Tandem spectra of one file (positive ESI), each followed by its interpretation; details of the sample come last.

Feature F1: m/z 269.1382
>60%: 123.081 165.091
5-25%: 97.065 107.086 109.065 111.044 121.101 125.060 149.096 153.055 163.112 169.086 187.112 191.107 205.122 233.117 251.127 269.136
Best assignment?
Composition C14H21O5+; not identified further. RT 305 s.
Annotated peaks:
- 97.065 C6H9O+
- 107.086 C8H11+
- 109.065 C7H9O+
- 111.044 C6H7O2+
- 125.060 C7H9O2+
- 149.096 C10H13O+
- 153.055 C8H9O3+
- 163.112 C11H15O+
- 165.091 C10H13O2+
- 169.086 C9H13O3+
- 187.112 C13H15O+ (loss of CH6O4)
- 191.107 C12H15O2+ (loss of C2H6O3)
- 205.122 C13H17O2+ (loss of CH2O2 + H2O)
- 233.117 C14H17O3+ (loss of 2 H2O)
- 269.136 C14H21O5+ (precursor)

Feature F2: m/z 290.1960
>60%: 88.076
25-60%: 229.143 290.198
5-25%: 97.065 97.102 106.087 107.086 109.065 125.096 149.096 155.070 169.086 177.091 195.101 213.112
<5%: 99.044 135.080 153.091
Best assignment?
Ion C14H28NO5+, likely [M+H]+ of C14H27NO5; structure open. RT 305 s.
Annotated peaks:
- 88.076 C4H10NO+
- 97.065 C6H9O+
- 97.102 C7H13+
- 99.044 C5H7O2+
- 106.087 C4H12NO2+
- 107.086 C8H11+
- 109.065 C7H9O+
- 125.096 C8H13O+
- 135.080 C9H11O+
- 149.096 C10H13O+
- 153.091 C9H13O2+
- 155.070 C8H11O3+
- 177.091 C11H13O2+
- 195.101 C11H15O3+ (loss of C3H13NO2)
- 213.112 C11H17O4+ (loss of C3H11NO)
- 229.143 C12H21O4+ (loss of C2H7NO)
- 290.198 C14H28NO5+ (precursor)
Ranked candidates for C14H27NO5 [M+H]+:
- 8% O=C(O)CCCCCCCCC(=O)OCCNCCO (in silico)
- 7% 10-[bis(2-hydroxyethyl)amino]-10-oxodecanoic acid, O=C(O)CCCCCCCCC(=O)N(CCO)CCO (in silico)
- 85% something else

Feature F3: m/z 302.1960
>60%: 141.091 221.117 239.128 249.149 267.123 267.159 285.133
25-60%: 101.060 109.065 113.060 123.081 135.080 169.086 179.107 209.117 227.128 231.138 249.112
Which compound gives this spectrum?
Ion C15H28NO5+, likely [M+NH4]+ of C15H24O5; structure open. RT 307 s.
Annotated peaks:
- 101.060 C5H9O2+
- 109.065 C7H9O+
- 113.060 C6H9O2+
- 135.080 C9H11O+
- 141.091 C8H13O2+
- 169.086 C9H13O3+
- 209.117 C12H17O3+ (loss of C3H11NO2)
- 221.117 C13H17O3+ (loss of C2H11NO2)
- 227.128 C12H19O4+ (loss of C3H9NO)
- 231.138 C15H19O2+ (loss of H9NO3)
- 239.128 C13H19O4+ (loss of C2H9NO)
- 249.149 C15H21O3+ (loss of 2 H2O + NH3)
- 267.159 C15H23O4+ (loss of H2O + NH3)

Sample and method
Source given for the study: environmental samples
MS platform: Q Exactive
Study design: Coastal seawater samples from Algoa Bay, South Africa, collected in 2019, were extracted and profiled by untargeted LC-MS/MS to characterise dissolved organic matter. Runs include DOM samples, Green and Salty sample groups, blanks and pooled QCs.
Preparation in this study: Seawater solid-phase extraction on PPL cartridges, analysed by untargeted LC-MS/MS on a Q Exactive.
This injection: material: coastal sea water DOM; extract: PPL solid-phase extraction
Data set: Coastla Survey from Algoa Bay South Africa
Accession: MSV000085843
